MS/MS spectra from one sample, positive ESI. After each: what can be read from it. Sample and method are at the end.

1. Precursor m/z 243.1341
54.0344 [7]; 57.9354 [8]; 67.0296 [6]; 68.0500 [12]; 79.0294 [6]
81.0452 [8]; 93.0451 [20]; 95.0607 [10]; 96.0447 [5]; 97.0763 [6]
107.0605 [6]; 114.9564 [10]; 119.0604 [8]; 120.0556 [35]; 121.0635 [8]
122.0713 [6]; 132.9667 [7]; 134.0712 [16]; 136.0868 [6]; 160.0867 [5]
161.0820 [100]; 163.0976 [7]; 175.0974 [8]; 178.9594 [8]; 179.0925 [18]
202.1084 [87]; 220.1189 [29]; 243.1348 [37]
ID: Composition C12H15N6+; not identified further. Another ion of the same compound would help confirm this. Observed at 21.2 min.
Annotated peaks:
  243.1348 C12H15N6+ precursor
  202.1084 C10H12N5+ (loss of C2H3N)
  175.0974 C9H11N4+ (loss of C3H4N2)
  163.0976 C8H11N4+ (loss of C4H4N2)
  161.0820 C8H9N4+ (loss of C4H6N2)
  160.0867 C9H10N3+ (loss of C3H5N3)
  136.0868 C7H10N3+
  134.0712 C7H8N3+
  122.0713 C6H8N3+
  120.0556 C6H6N3+
  119.0604 C7H7N2+
  107.0605 C6H7N2+
  97.0763 C5H9N2+
  95.0607 C5H7N2+
  93.0451 C5H5N2+
  81.0452 C4H5N2+
  79.0294 C4H3N2+
  68.0500 C4H6N+
  67.0296 C3H3N2+
  54.0344 C3H4N+

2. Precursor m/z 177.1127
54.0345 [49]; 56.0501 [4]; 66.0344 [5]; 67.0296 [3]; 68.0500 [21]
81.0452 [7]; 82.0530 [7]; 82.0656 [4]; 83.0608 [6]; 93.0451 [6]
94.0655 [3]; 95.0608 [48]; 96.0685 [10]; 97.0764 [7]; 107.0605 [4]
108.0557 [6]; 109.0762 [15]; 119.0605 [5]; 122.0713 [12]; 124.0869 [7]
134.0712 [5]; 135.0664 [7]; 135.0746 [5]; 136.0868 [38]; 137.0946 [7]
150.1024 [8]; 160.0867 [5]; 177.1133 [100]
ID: Composition C9H13N4+; not identified further. Observed at 21.2 min.
Annotated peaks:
  177.1133 C9H13N4+ precursor
  160.0867 C9H10N3+ (loss of NH3)
  150.1024 C8H12N3+ (loss of HCN)
  137.0946 C7H11N3+•
  136.0868 C7H10N3+ (loss of C2H3N)
  135.0664 C6H7N4+ (loss of C3H6)
  134.0712 C7H8N3+ (loss of C2H5N)
  124.0869 C6H10N3+ (loss of C3H3N)
  122.0713 C6H8N3+ (loss of C3H5N)
  119.0605 C7H7N2+ (loss of C2H6N2)
  109.0762 C6H9N2+ (loss of C3H4N2)
  108.0557 C5H6N3+ (loss of C4H7N)
  107.0605 C6H7N2+ (loss of C3H6N2)
  97.0764 C5H9N2+ (loss of C4H4N2)
  95.0608 C5H7N2+ (loss of C4H6N2)
  94.0655 C6H8N+ (loss of C3H5N3)
  93.0451 C5H5N2+ (loss of C4H8N2)
  83.0608 C4H7N2+ (loss of C5H6N2)
  82.0656 C5H8N+ (loss of C4H5N3)
  81.0452 C4H5N2+ (loss of C5H8N2)
  68.0500 C4H6N+
  67.0296 C3H3N2+
  66.0344 C4H4N+
  56.0501 C3H6N+
  54.0345 C3H4N+

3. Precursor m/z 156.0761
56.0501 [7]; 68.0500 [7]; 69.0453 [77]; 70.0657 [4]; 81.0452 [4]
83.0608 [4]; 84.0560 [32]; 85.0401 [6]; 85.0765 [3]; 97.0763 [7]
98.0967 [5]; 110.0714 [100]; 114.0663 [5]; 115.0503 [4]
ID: Ion C6H10N3O2+, likely [M+H]+ of C6H9N3O2; structure open. Observed at 21.2 min.
Ranked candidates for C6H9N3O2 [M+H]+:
  histidine, NC(Cc1c[nH]cn1)C(=O)O (0.14)
  3-(1-Pyrazolyl)-alanine, NC(Cn1cccn1)C(=O)O (0.07)
  2-(pyrazol-1-ylamino)propanoic acid, CC(Nn1cccn1)C(=O)O (0.07)
  something else (0.72)
Annotated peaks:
  114.0663 C4H8N3O+ (loss of C2H2O)
  110.0714 C5H8N3+ (loss of CH2O2)
  97.0763 C5H9N2+ (loss of CHNO2)
  85.0401 C3H5N2O+ (loss of C3H5NO)
  84.0560 C3H6N3+ (loss of C3H4O2)
  83.0608 C4H7N2+ (loss of C2H3NO2)
  81.0452 C4H5N2+ (loss of C2H5NO2)
  70.0657 C4H8N+ (loss of C2H2N2O2)
  69.0453 C3H5N2+ (loss of C3H5NO2)
  68.0500 C4H6N+ (loss of C2H4N2O2)
  56.0501 C3H6N+

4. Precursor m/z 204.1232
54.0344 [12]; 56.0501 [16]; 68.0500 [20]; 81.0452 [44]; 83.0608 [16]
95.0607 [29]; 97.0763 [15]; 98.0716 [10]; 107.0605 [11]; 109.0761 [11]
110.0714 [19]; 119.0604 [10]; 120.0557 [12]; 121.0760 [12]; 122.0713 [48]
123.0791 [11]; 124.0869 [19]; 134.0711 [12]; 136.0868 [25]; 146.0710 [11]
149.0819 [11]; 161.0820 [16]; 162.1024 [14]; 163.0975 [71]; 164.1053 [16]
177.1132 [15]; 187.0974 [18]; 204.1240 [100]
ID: Composition C10H14N5+; not identified further. Observed at 21.2 min.
Annotated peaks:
  204.1240 C10H14N5+ precursor
  187.0974 C10H11N4+ (loss of NH3)
  164.1053 C8H12N4+•
  163.0975 C8H11N4+ (loss of C2H3N)
  162.1024 C9H12N3+ (loss of CH2N2)
  161.0820 C8H9N4+ (loss of C2H5N)
  149.0819 C7H9N4+ (loss of C3H5N)
  146.0710 C8H8N3+ (loss of C2H6N2)
  136.0868 C7H10N3+ (loss of C3H4N2)
  134.0711 C7H8N3+ (loss of C3H6N2)
  124.0869 C6H10N3+ (loss of C4H4N2)
  123.0791 C6H9N3+•
  122.0713 C6H8N3+ (loss of C4H6N2)
  121.0760 C7H9N2+ (loss of C3H5N3)
  120.0557 C6H6N3+ (loss of C4H8N2)
  119.0604 C7H7N2+ (loss of C3H7N3)
  110.0714 C5H8N3+ (loss of C5H6N2)
  109.0761 C6H9N2+ (loss of C4H5N3)
  107.0605 C6H7N2+ (loss of C4H7N3)
  98.0716 C4H8N3+
  97.0763 C5H9N2+
  95.0607 C5H7N2+
  83.0608 C4H7N2+
  81.0452 C4H5N2+
  68.0500 C4H6N+
  56.0501 C3H6N+
  54.0344 C3H4N+

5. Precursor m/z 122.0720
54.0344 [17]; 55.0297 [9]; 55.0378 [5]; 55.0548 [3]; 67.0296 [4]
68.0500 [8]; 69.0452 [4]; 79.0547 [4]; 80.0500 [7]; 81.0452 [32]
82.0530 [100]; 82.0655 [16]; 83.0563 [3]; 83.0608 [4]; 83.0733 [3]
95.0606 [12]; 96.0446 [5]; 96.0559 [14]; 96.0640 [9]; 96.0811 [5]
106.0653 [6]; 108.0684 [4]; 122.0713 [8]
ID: Composition C6H8N3+; not identified further. Observed at 21.2 min.
Annotated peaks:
  122.0713 C6H8N3+ precursor
  96.0559 C4H6N3+ (loss of C2H2)
  95.0606 C5H7N2+ (loss of HCN)
  82.0655 C5H8N+ (loss of CN2)
  81.0452 C4H5N2+ (loss of C2H3N)
  80.0500 C5H6N+ (loss of CH2N2)
  68.0500 C4H6N+ (loss of C2H2N2)
  67.0296 C3H3N2+ (loss of C3H5N)
  55.0297 C2H3N2+ (loss of C4H5N)
  54.0344 C3H4N+ (loss of C3H4N2)

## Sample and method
Species: Arabidopsis thaliana
Acquired on: Q Exactive
This injection: treatment: wounding; extract: methanol-water (1:1); method: C18 reverse phase, positive ESI, Q Exactive; time: 1 h after wounding; setting: ambient light; genotype: wild type (Col); material: leaves
Dataset: Athaliana WT mutant 0-6h positive mode
